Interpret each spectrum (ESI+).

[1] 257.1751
193.1596: 100 = C13H21O+ (loss of CH2O2 + H2O), 221.1540: 73 = C14H21O2+ (loss of 2 H2O), 97.0650: 28 = C6H9O+, 239.1646: 23 = C14H23O3+ (loss of H2O), 113.0600: 21 = C6H9O2+, 175.1487: 14 = C13H19+ (loss of CH6O4), 125.0602: 14 = C7H9O2+, 127.1123: 14 = C8H15O+,
194.1629: 13, 222.1573: 13, 161.1328: 13 = C12H17+ (loss of C2H8O4), 81.0701: 12 = C6H9+, 95.0857: 12 = C7H11+, 123.0809: 10 = C8H11O+, 203.1437: 10 = C14H19O+ (loss of 3 H2O), 119.0860: 9 = C9H11+,
123.0445: 9 = C7H7O2+, 185.1331: 9 = C14H17+ (loss of H8O4), 79.0545: 9 = C6H7+, 109.1016: 9 = C8H13+, 67.0547: 9 = C5H7+, 99.0807: 8 = C6H11O+, 109.0652: 7 = C7H9O+, 105.0702: 7 = C8H9+,
257.1751: 7 = C14H25O4+ precursor, 71.0859: 7 = C5H11+, 93.0701: 7 = C7H9+, 107.0858: 7 = C8H11+, 133.1018: 6 = C10H13+, 197.1545: 5 = C12H21O2+ (loss of C2H4O2), 121.1017: 5 = C9H13+, 71.0495: 5 = C4H7O+,
137.0968: 5 = C9H13O+, 85.0650: 4 = C5H9O+, 143.0862: 4 = C11H11+, 69.0703: 4 = C5H9+
The ion is C14H25O4+. Elutes at 190 s.

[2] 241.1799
223.1696: 100 = C14H23O2+ (loss of H2O), 205.1594: 46 = C14H21O+ (loss of 2 H2O), 71.0495: 31 = C4H7O+, 137.0968: 24 = C9H13O+, 107.0858: 23 = C8H11+, 95.0857: 20 = C7H11+, 125.0966: 18 = C8H13O+, 109.1015: 16 = C8H13+,
121.1016: 15 = C9H13+, 81.0701: 15 = C6H9+, 135.1174: 15 = C10H15+, 224.1731: 15, 93.0701: 14 = C7H9+, 133.1018: 13, 127.0507: 12, 119.0860: 10 = C9H11+,
177.1643: 10 = C13H21+ (loss of CH2O2 + H2O), 187.1488: 9 = C14H19+ (loss of 3 H2O), 99.0807: 9 = C6H11O+, 159.9692: 9, 163.1120: 9 = C11H15O+ (loss of C3H10O2), 145.1017: 9 = C11H13+ (loss of C3H12O3), 241.1800: 9 = C14H25O3+ precursor, 69.0703: 8 = C5H9+,
177.9803: 8, 206.1627: 7, 97.0650: 7 = C6H9O+, 67.0546: 7 = C5H7+, 123.1172: 7 = C9H15+, 84.0810: 6, 127.0758: 6 = C7H11O2+, 147.1176: 6 = C11H15+ (loss of C3H10O3),
149.1331: 6 = C11H17+ (loss of C3H8O3), 149.0961: 5, 196.1338: 5, 105.0702: 5 = C8H9+
Likely formula C14H24O3 ([M+H]+, ion C14H25O3+). Elutes at 192 s.

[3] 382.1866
273.1489: 100 = C17H21O3+, 301.1435: 100 = C18H21O4+ (loss of CH7NO3), 245.1176: 98 = C15H17O3+, 291.1231: 85 = C16H19O5+ (loss of C3H9NO2), 273.1125: 79 = C16H17O4+, 347.1495: 57 = C19H23O6+ (loss of H2O + NH3), 365.1597: 57 = C19H25O7+ (loss of NH3), 319.1544: 55 = C18H23O5+ (loss of CH5NO2),
59.0497: 54 = C3H7O+, 86.0966: 50, 131.0709: 42 = C6H11O3+, 81.0701: 41 = C6H9+, 95.0857: 39 = C7H11+, 84.0810: 34, 107.0858: 32 = C8H11+, 119.0859: 30 = C9H11+,
93.0700: 30 = C7H9+, 347.1852: 29, 121.1017: 28 = C9H13+, 121.0652: 28 = C8H9O+, 74.0716: 27, 69.0703: 27 = C5H9+, 91.0543: 25 = C7H7+, 105.0701: 25 = C8H9+,
133.1017: 25 = C10H13+, 302.1469: 23, 145.1016: 23 = C11H13+, 72.0812: 22, 109.1015: 22 = C8H13+, 292.1263: 22, 131.0860: 21 = C10H11+, 109.0652: 21 = C7H9O+,
301.1798: 21, 185.1331: 21 = C14H17+, 199.1129: 21 = C14H15O+, 67.0546: 20 = C5H7+
The ion is C19H28NO7+. Elutes at 196 s.

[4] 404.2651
86.0966: 100, 199.1815: 41, 81.0702: 38 = C6H9+, 180.1026: 34 = C10H14NO2+, 95.0857: 34 = C7H11+, 107.0858: 32 = C8H11+, 120.0813: 30, 93.0701: 29 = C7H9+,
135.1174: 28 = C10H15+, 121.1016: 25 = C9H13+, 109.1015: 23 = C8H13+, 69.0703: 21 = C5H9+, 119.0860: 21 = C9H11+, 109.0652: 21 = C7H9O+, 84.0810: 20, 105.0703: 20 = C8H9+,
133.1017: 20 = C10H13+, 333.2061: 19 = C20H29O4+ (loss of H9NO3), 121.0652: 19 = C8H9O+, 95.0493: 19 = C6H7O+, 137.0968: 18 = C9H13O+, 145.1017: 17 = C11H13+, 131.0860: 16 = C10H11+, 118.0502: 16,
123.1173: 16 = C9H15+, 165.0915: 16 = C10H13O2+, 67.0547: 16 = C5H7+, 126.0225: 15, 125.0966: 15 = C8H13O+, 123.0810: 15 = C8H11O+, 151.1122: 15 = C10H15O+, 70.0656: 15,
369.2445: 14, 149.1330: 14 = C11H17+, 79.0546: 14 = C6H7+, 91.0543: 14 = C7H7+
The ion is C20H38NO7+. Elutes at 198 s.

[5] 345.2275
121.1016: 100 = C9H13+, 291.1959: 77 = C18H27O3+ (loss of 3 H2O), 81.0701: 73 = C6H9+, 95.0857: 62 = C7H11+, 273.1853: 61 = C18H25O2+ (loss of H8O4), 107.0858: 58 = C8H11+, 139.1124: 52 = C9H15O+, 109.1015: 49 = C8H13+,
293.2116: 49, 119.0860: 47 = C9H11+, 93.0700: 46 = C7H9+, 125.0966: 45 = C8H13O+, 67.0547: 45 = C5H7+, 203.1286: 42 = C10H19O4+, 133.1018: 36 = C10H13+, 131.0861: 35 = C10H11+,
105.0702: 34 = C8H9+, 97.1014: 32 = C7H13+, 79.0545: 32 = C6H7+, 211.1335: 31 = C12H19O3+, 57.0704: 30 = C4H9+, 147.1173: 29 = C11H15+, 69.0703: 29 = C5H9+, 159.1170: 27 = C12H15+,
145.1017: 27 = C11H13+, 275.2012: 26, 135.1174: 25 = C10H15+, 309.2065: 23 = C18H29O4+ (loss of 2 H2O), 193.1231: 23, 97.0650: 22 = C6H9O+, 123.0808: 22 = C8H11O+, 189.1127: 22 = C9H17O4+,
149.0965: 21 = C10H13O+, 83.0858: 21 = C6H11+, 91.0544: 20 = C7H7+, 136.1127: 19
Likely formula C18H32O6 ([M+H]+, ion C18H33O6+). Elutes at 208 s.
Candidates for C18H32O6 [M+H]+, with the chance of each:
delta14-9-PhytoF, CCC(O)C=CC(O)C1CC(O)C(CCCCCCCC(=O)O)O1, p=13%
FA 18:2+4O, CCC(O)C1CC(O)C(C=CC(O)CCCCCCCC(=O)O)O1, p=8%
delta10-13-PhytoF, CCC1OC(C(O)C=CC(O)CCCCCCCC(=O)O)CC1O, p=6%
delta14-10-PhytoF, CCC(O)C=CC1OC(C(O)CCCCCCCC(=O)O)CC1O, p=4%
something else, p=69%

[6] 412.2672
93.0701: 100 = C7H9+, 81.0701: 99 = C6H9+, 119.0860: 81 = C9H11+, 95.0857: 78 = C7H11+, 131.0861: 77 = C10H11+, 67.0547: 74 = C5H7+, 107.0858: 73 = C8H11+, 105.0702: 70 = C8H9+,
69.0703: 69 = C5H9+, 157.1016: 67 = C12H13+, 143.0861: 66 = C11H11+, 145.1017: 65 = C11H13+, 79.0545: 65 = C6H7+, 133.1017: 63 = C10H13+, 86.0966: 63 = C5H12N+, 169.1015: 60 = C13H13+,
91.0544: 59 = C7H7+, 117.0703: 59 = C9H9+, 159.1171: 57 = C12H15+, 109.0651: 57 = C7H9O+, 171.1173: 56 = C13H15+, 97.0650: 54 = C6H9O+, 129.0704: 52 = C10H9+, 70.0655: 51 = C4H8N+,
121.1017: 50 = C9H13+, 116.0710: 49 = C5H10NO2+, 149.0966: 46 = C10H13O+, 109.1015: 45 = C8H13+, 135.0811: 44 = C9H11O+, 183.1175: 44 = C14H15+, 147.0809: 43 = C10H11O+, 395.2937: 42,
137.0967: 38 = C9H13O+, 147.1174: 37 = C11H15+, 84.0809: 36 = C5H10N+, 121.0653: 36 = C8H9O+
The ion is C20H39NNaO6+. This ion alone may not settle the call. Elutes at 211 s.

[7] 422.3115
81.0702: 100 = C6H9+, 277.2167: 94 = C18H29O2+, 74.0717: 86, 173.1179: 85 = C9H17O3+, 189.1130: 68 = C9H17O4+, 67.0547: 66 = C5H7+, 125.0966: 62 = C8H13O+, 84.0811: 62,
195.1390: 61 = C12H19O2+, 95.0857: 53 = C7H11+, 99.0807: 52 = C6H11O+, 123.1173: 47 = C9H15+, 97.1014: 46 = C7H13+, 93.0701: 44 = C7H9+, 109.1016: 43 = C8H13+, 159.1172: 41 = C12H15+,
177.1280: 40 = C12H17O+, 71.0859: 39 = C5H11+, 149.1329: 36 = C11H17+, 151.1122: 36 = C10H15O+, 161.1328: 35 = C12H17+, 107.0859: 35 = C8H11+, 133.1018: 34 = C10H13+, 135.1174: 34 = C10H15+,
179.1436: 31 = C12H19O+, 83.0858: 28 = C6H11+, 215.1647: 27 = C12H23O3+, 155.1071: 24 = C9H15O2+, 278.2205: 24, 105.0703: 24 = C8H9+, 269.1754: 24, 57.0340: 24 = C3H5O+,
69.0703: 24 = C5H9+, 79.0546: 23 = C6H7+, 103.0393: 23 = C4H7O3+, 121.1017: 22 = C9H13+
The ion is C21H44NO7+. Likely class: Fatty Acyls. Elutes at 221 s.

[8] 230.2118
177.1644: 100 = C13H21+ (loss of 2 H2O + NH3), 69.0703: 74 = C5H9+, 97.1014: 67 = C7H13+, 95.0857: 63 = C7H11+, 83.0858: 59 = C6H11+, 121.1017: 58 = C9H13+, 195.1753: 55 = C13H23O+ (loss of H2O + NH3), 149.1329: 48 = C11H17+ (loss of C2H11NO2),
81.0702: 47 = C6H9+, 72.0812: 46 = C4H10N+, 167.1435: 37 = C11H19O+ (loss of C2H9NO), 86.0967: 37 = C5H12N+, 135.1174: 36 = C10H15+ (loss of C3H13NO2), 107.0859: 36 = C8H11+, 55.0548: 35 = C4H7+, 97.0651: 27 = C6H9O+,
111.0809: 26 = C7H11O+, 57.0704: 26 = C4H9+, 125.0967: 26 = C8H13O+, 212.2016: 24 = C13H26NO+ (loss of H2O), 93.0701: 24 = C7H9+, 109.1016: 22 = C8H13+, 204.1026: 21, 71.0860: 20 = C5H11+,
139.1124: 19, 111.1172: 18 = C8H15+, 100.0760: 18 = C5H10NO+, 67.0547: 14 = C5H7+, 178.1677: 13, 230.2119: 13 = C13H28NO2+ precursor, 185.1543: 12 = C11H21O2+ (loss of C2H7N), 85.0650: 11 = C5H9O+,
123.1173: 10 = C9H15+, 99.0807: 10 = C6H11O+, 79.0546: 9 = C6H7+, 85.1015: 9 = C6H13+
The ion is C13H28NO2+. Likely class: Fatty Acyls. Elutes at 226 s.

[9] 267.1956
123.0445: 100 = C7H7O2+, 249.1852: 65 = C16H25O2+ (loss of H2O), 121.1016: 50 = C9H13+, 249.1490: 46, 137.0968: 29 = C9H13O+, 107.0858: 28 = C8H11+, 93.0701: 26 = C7H9+, 95.0857: 25 = C7H11+,
81.0701: 24 = C6H9+, 149.0602: 23, 133.1018: 21 = C10H13+, 135.1174: 20 = C10H15+, 163.0756: 20, 83.0858: 18 = C6H11+, 151.1122: 17 = C10H15O+, 213.1644: 17 = C16H21+ (loss of 3 H2O),
231.1747: 16 = C16H23O+ (loss of 2 H2O), 250.1888: 14, 119.0860: 14 = C9H11+, 137.0464: 13, 147.1173: 13 = C11H15+, 79.0545: 13 = C6H7+, 69.0703: 13 = C5H9+, 67.0547: 12 = C5H7+,
91.0544: 12 = C7H7+, 109.1016: 11 = C8H13+, 149.0965: 11 = C10H13O+, 267.1959: 11 = C16H27O3+ precursor, 153.0914: 10 = C9H13O2+, 250.1527: 9, 131.0861: 9 = C10H11+, 105.0701: 9 = C8H9+,
136.0623: 8, 135.0810: 8 = C9H11O+, 221.1541: 8 = C14H21O2+ (loss of C2H6O), 123.0808: 7 = C8H11O+
The ion is C16H27O3+. Elutes at 229 s.

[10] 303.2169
249.1854: 100 = C16H25O2+ (loss of 3 H2O), 180.1025: 74, 121.1017: 36 = C9H13+, 81.0702: 25 = C6H9+, 107.0859: 25 = C8H11+, 93.0701: 25 = C7H9+, 95.0857: 24 = C7H11+, 250.1887: 18,
109.1016: 17 = C8H13+, 133.1018: 17 = C10H13+, 135.1174: 16 = C10H15+, 147.1174: 14 = C11H15+, 119.0860: 12 = C9H11+, 137.0968: 12 = C9H13O+, 213.1647: 11 = C16H21+ (loss of H10O5), 67.0547: 11 = C5H7+,
124.0763: 11, 267.1960: 10 = C16H27O3+ (loss of 2 H2O), 231.1746: 10 = C16H23O+ (loss of H8O4), 79.0546: 9 = C6H7+, 151.1122: 9 = C10H15O+, 69.0703: 9 = C5H9+, 131.0863: 9 = C10H11+, 105.0702: 9 = C8H9+,
83.0858: 8 = C6H11+, 149.0965: 8 = C10H13O+, 153.0914: 8 = C9H13O2+, 123.1173: 8 = C9H15+, 149.1329: 8 = C11H17+, 91.0543: 8 = C7H7+, 137.0604: 6 = C8H9O2+, 99.0808: 6 = C6H11O+,
97.1014: 6 = C7H13+, 223.1699: 6 = C14H23O2+ (loss of C2H8O3), 203.1806: 5 = C15H23+, 123.0810: 5 = C8H11O+
Likely formula C16H30O5 ([M+H]+, ion C16H31O5+). Likely class: Fatty Acyls. Elutes at 229 s.

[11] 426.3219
355.2639: 100 = C24H35O2+ (loss of H9NO3), 136.1128: 72, 114.0667: 53, 277.1077: 50, 292.1309: 42, 81.0702: 39 = C6H9+, 303.1713: 36, 95.0858: 36 = C7H11+,
159.1172: 32 = C12H15+, 373.2743: 31 = C24H37O3+ (loss of 2 H2O + NH3), 132.0774: 30, 356.2672: 29, 147.1175: 28 = C11H15+, 107.0859: 27 = C8H11+, 161.1329: 25 = C12H17+, 119.0861: 25 = C9H11+,
133.1018: 24 = C10H13+, 337.2533: 24 = C24H33O+ (loss of H11NO4), 105.0703: 24 = C8H9+, 93.0701: 23 = C7H9+, 173.1331: 22 = C13H17+, 121.1017: 22 = C9H13+, 109.1016: 22 = C8H13+, 145.1018: 19 = C11H13+,
157.1014: 19 = C12H13+, 149.1330: 17 = C11H17+, 67.0547: 17 = C5H7+, 135.1175: 16 = C10H15+, 131.0861: 15 = C10H11+, 257.1654: 15, 85.0286: 15 = C4H5O2+, 213.1645: 14 = C16H21+,
97.0651: 14 = C6H9O+, 72.0812: 14, 185.1335: 13 = C14H17+, 175.1488: 13 = C13H19+
The ion is C24H44NO5+. Likely class: Steroids and steroid derivatives. Elutes at 232 s.

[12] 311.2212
311.2200: 100 = C18H31O4+ precursor, 81.0702: 40 = C6H9+, 95.0858: 35 = C7H11+, 275.2011: 30 = C18H27O2+ (loss of 2 H2O), 107.0859: 28 = C8H11+, 69.0703: 28 = C5H9+, 121.1017: 27 = C9H13+, 67.0547: 24 = C5H7+,
97.1015: 24 = C7H13+, 119.0861: 24 = C9H11+, 109.1016: 23 = C8H13+, 293.2116: 23 = C18H29O3+ (loss of H2O), 133.1018: 23 = C10H13+, 93.0701: 21 = C7H9+, 83.0858: 21 = C6H11+, 125.0966: 20 = C8H13O+,
135.1174: 18 = C10H15+, 105.0702: 17 = C8H9+, 99.0807: 16, 85.0651: 15, 55.0548: 15 = C4H7+, 147.1174: 15 = C11H15+, 159.1171: 13 = C12H15+, 145.1017: 13 = C11H13+,
131.0861: 11 = C10H11+, 123.1172: 11 = C9H15+, 79.0545: 11 = C6H7+, 161.1328: 10 = C12H17+, 57.0704: 10, 149.1330: 10 = C11H17+, 91.0544: 10 = C7H7+, 157.1016: 10,
171.1172: 9 = C13H15+, 97.0650: 8 = C6H9O+, 111.0809: 8 = C7H11O+, 123.0809: 7 = C8H11O+
C18H32O5, seen as [M+H-H2O]+: FA 18:2;O3. Class: fatty acid. Elutes at 232 s.

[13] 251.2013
95.0857: 100 = C7H11+, 81.0702: 98 = C6H9+, 251.2008: 75 = C16H27O2+ precursor, 109.1016: 63 = C8H13+, 67.0547: 59 = C5H7+, 181.0865: 50, 121.1017: 38 = C9H13+, 93.0701: 36 = C7H9+,
107.0858: 34 = C8H11+, 119.0860: 31 = C9H11+, 135.0811: 30 = C9H11O+, 135.1175: 28 = C10H15+, 233.1905: 27 = C16H25O+ (loss of H2O), 123.1174: 26 = C9H15+, 69.0703: 24 = C5H9+, 145.1018: 21,
215.1799: 20 = C16H23+ (loss of 2 H2O), 133.1018: 19 = C10H13+, 55.0548: 18 = C4H7+, 83.0858: 17 = C6H11+, 193.1234: 16 = C12H17O2+ (loss of C4H10), 131.0861: 16 = C10H11+, 147.1176: 15 = C11H15+, 105.0702: 14 = C8H9+,
97.1014: 14 = C7H13+, 79.0546: 14 = C6H7+, 205.1231: 14, 173.1331: 13 = C13H17+ (loss of C3H10O2), 91.0544: 13 = C7H7+, 151.1124: 13 = C10H15O+, 121.0652: 13 = C8H9O+, 159.1172: 13,
149.0602: 12, 233.1538: 12, 235.1332: 12, 235.1700: 12 = C15H23O2+ (loss of CH4)
The ion is C16H27O2+. Elutes at 241 s.

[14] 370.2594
99.0443: 100, 95.0857: 64 = C7H11+, 81.0702: 60 = C6H9+, 131.0862: 59 = C10H11+, 93.0701: 56 = C7H9+, 107.0859: 56 = C8H11+, 119.0860: 55 = C9H11+, 145.1018: 54 = C11H13+,
133.1018: 52 = C10H13+, 71.0496: 50 = C4H7O+, 353.2487: 48, 121.1017: 47 = C9H13+, 105.0702: 47 = C8H9+, 159.1171: 47 = C12H15+, 91.0544: 45 = C7H7+, 117.0703: 45 = C9H9+,
87.0443: 44 = C4H7O2+, 187.1490: 42, 67.0547: 40 = C5H7+, 109.1015: 39 = C8H13+, 147.1174: 36 = C11H15+, 129.0704: 34 = C10H9+, 79.0546: 32 = C6H7+, 157.1014: 30 = C12H13+,
143.0862: 29 = C11H11+, 171.1174: 29 = C13H15+, 117.0550: 29, 135.1175: 26, 69.0703: 25 = C5H9+, 111.0808: 24 = C7H11O+, 173.1331: 23 = C13H17+, 97.0650: 23 = C6H9O+,
175.1487: 23, 139.0761: 22 = C8H11O2+, 299.2010: 20, 161.1328: 19
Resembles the [M+NH4]+ spectrum of 7-hydroxy-1,4a-dimethyl-9-oxo-7-propan-2-yl-2,3,4,4b,5,6,10,10a-octahydrophenanthrene-1-carboxylic acid (CC(C)C1(O)C=C2C(=O)CC3C(C)(C(=O)O)CCCC3(C)C2CC1, m/z 352.2482); the precursor differs by +H2O. That gives C20H36NO5+. The scaffold is a hypothesis. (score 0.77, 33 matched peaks). Elutes at 243 s.

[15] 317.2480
299.2376: 100 = C21H31O+ (loss of H2O), 281.2267: 53 = C21H29+ (loss of 2 H2O), 147.1174: 52 = C11H15+, 133.1019: 49 = C10H13+, 81.0702: 48 = C6H9+, 107.0858: 44 = C8H11+, 173.1332: 43 = C13H17+, 95.0857: 42 = C7H11+,
151.1122: 40 = C10H15O+, 159.1172: 38 = C12H15+, 121.1016: 37 = C9H13+, 145.1018: 37 = C11H13+, 135.1175: 35 = C10H15+, 105.0703: 33 = C8H9+, 161.1328: 32 = C12H17+, 85.0651: 31 = C5H9O+,
317.2480: 31 = C21H33O2+ precursor, 131.0862: 30 = C10H11+, 93.0701: 29 = C7H9+, 109.1017: 26 = C8H13+, 300.2410: 26, 187.1489: 26 = C14H19+, 119.0861: 26 = C9H11+, 149.1331: 25 = C11H17+,
199.1492: 25 = C15H19+, 253.1956: 24, 271.2063: 23, 157.1016: 23 = C12H13+, 185.1334: 22 = C14H17+, 91.0544: 20 = C7H7+, 282.2306: 19, 171.1174: 19 = C13H15+,
299.2017: 18, 69.0703: 18, 241.1956: 18 = C18H25+ (loss of C3H8O2), 67.0547: 17 = C5H7+
Tentative: pregnenolone (C21H32O2, [M+H]+), C1C=C2CC(O)CCC2(C)C2CCC3(C)C(C(C)=O)CCC3C12, or a close isomer. Belongs to Lipids and lipid-like molecules > Steroids and steroid derivatives. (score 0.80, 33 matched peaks). Elutes at 249 s.

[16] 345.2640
81.0702: 100 = C6H9+, 95.0858: 99 = C7H11+, 121.1017: 97 = C9H13+, 109.1016: 72 = C8H13+, 135.1175: 70 = C10H15+, 67.0547: 70 = C5H7+, 275.2011: 67 = C18H27O2+ (loss of CH10O3), 93.0701: 63 = C7H9+,
107.0859: 50 = C8H11+, 277.2169: 46 = C18H29O2+ (loss of CH8O3), 69.0703: 38 = C5H9+, 133.1019: 37 = C10H13+, 147.1175: 31 = C11H15+, 71.0496: 30 = C4H7O+, 293.2119: 30 = C18H29O3+ (loss of CH8O2), 99.0807: 29 = C6H11O+,
79.0546: 29 = C6H7+, 119.0860: 29 = C9H11+, 149.1330: 27 = C11H17+, 83.0858: 27 = C6H11+, 97.1014: 26 = C7H13+, 131.0861: 26 = C10H11+, 85.0651: 25 = C5H9O+, 139.1125: 24 = C9H15O+,
159.1172: 24 = C12H15+, 105.0703: 24 = C8H9+, 123.1173: 24 = C9H15+, 125.0968: 24 = C8H13O+, 97.0651: 23 = C6H9O+, 145.1018: 22 = C11H13+, 91.0544: 21 = C7H7+, 161.1329: 19 = C12H17+,
259.2062: 18 = C18H27O+ (loss of CH10O4), 173.1178: 18 = C9H17O3+, 149.0966: 18 = C10H13O+, 111.0809: 18 = C7H11O+
Likely formula C19H36O5 ([M+H]+, ion C19H37O5+). Elutes at 250 s.

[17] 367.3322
72.0812: 100 = C4H10N+, 308.2590: 84 = C19H34NO2+ (loss of C3H9N), 74.0717: 55, 349.3223: 52 = C22H41N2O+ (loss of H2O), 367.3325: 45 = C22H43N2O2+ precursor, 332.2957: 43 = C22H38NO+ (loss of H2O + NH3), 350.3061: 26 = C22H40NO2+ (loss of NH3), 81.0702: 25 = C6H9+,
93.0701: 24 = C7H9+, 107.0859: 23 = C8H11+, 95.0858: 21 = C7H11+, 70.0656: 18 = C4H8N+, 121.1017: 17 = C9H13+, 135.1174: 15 = C10H15+, 67.0547: 15 = C5H7+, 350.3256: 14,
69.0703: 13 = C5H9+, 109.1015: 13 = C8H13+, 276.2326: 13, 79.0546: 12 = C6H7+, 105.0702: 12 = C8H9+, 119.0861: 12 = C9H11+, 295.2274: 12, 133.1019: 11 = C10H13+,
125.0967: 11 = C8H13O+, 277.2169: 11, 291.2325: 11, 333.2987: 11, 147.1175: 10 = C11H15+, 309.2622: 10, 259.2066: 10, 145.1018: 9 = C11H13+,
97.1014: 8 = C7H13+, 131.0862: 8 = C10H11+, 83.0858: 8 = C6H11+, 161.1329: 8 = C12H17+
The ion is C22H43N2O2+. Elutes at 252 s.

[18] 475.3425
187.1489: 100 = C14H19+, 173.1331: 88 = C13H17+, 175.1487: 76 = C13H19+, 233.1541: 69, 201.1647: 63 = C15H21+, 95.0857: 62 = C7H11+, 145.1017: 59 = C11H13+, 119.0860: 54 = C9H11+,
161.1328: 50 = C12H17+, 159.1172: 47 = C12H15+, 147.1174: 43 = C11H15+, 107.0858: 40 = C8H11+, 121.1016: 38 = C9H13+, 163.1484: 38 = C12H19+, 247.1698: 36 = C16H23O2+, 189.1644: 36 = C14H21+,
109.1016: 34 = C8H13+, 133.1018: 33 = C10H13+, 199.1491: 31 = C15H19+, 185.1332: 31 = C14H17+, 81.0702: 29 = C6H9+, 191.1437: 27 = C13H19O+, 149.1330: 26 = C11H17+, 193.1596: 25 = C13H21O+,
131.0862: 24 = C10H11+, 439.3210: 24 = C29H43O3+ (loss of 2 H2O), 421.3108: 24 = C29H41O2+ (loss of 3 H2O), 105.0702: 23 = C8H9+, 93.0701: 23 = C7H9+, 393.3159: 22 = C28H41O+ (loss of CH6O4), 135.1175: 22 = C10H15+, 205.1595: 19,
171.1173: 17 = C13H15+, 177.1644: 17 = C13H21+, 227.1799: 17, 188.1522: 16
Level 3: related to the [M+H]+ ion of ilexgeninA, CC1CCC2(C(=O)O)CCC3(C)C(=CCC4C5(C)CCC(O)C(C)(C(=O)O)C5CCC43C)C2C1(C)O, with -CO (-27.9949 Da). That gives C29H46O5 ([M+H]+). The link is tentative. Elutes at 253 s.

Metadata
Species: Mus musculus
Acquired on: Q-Exactive
This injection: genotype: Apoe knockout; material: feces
Project: ApoEKO IHC mousegut
